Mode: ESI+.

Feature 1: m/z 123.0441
83.1142 (6)
90.9483 (11)
95.0493 (100) <C6H7O+ loss of CO>
96.0722 (6)
105.0454 (15)
Result: Likely formula C7H6O2 ([M+H]+, ion C7H7O2+). (p = 0.96). Eluted at 41 s.
Chance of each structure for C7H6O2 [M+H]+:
- 30% 4-hydroxybenzaldehyde, O=Cc1ccc(O)cc1
- 70% none of these

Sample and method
Instrument: Thermo Fusion
Run type: blank
Dataset: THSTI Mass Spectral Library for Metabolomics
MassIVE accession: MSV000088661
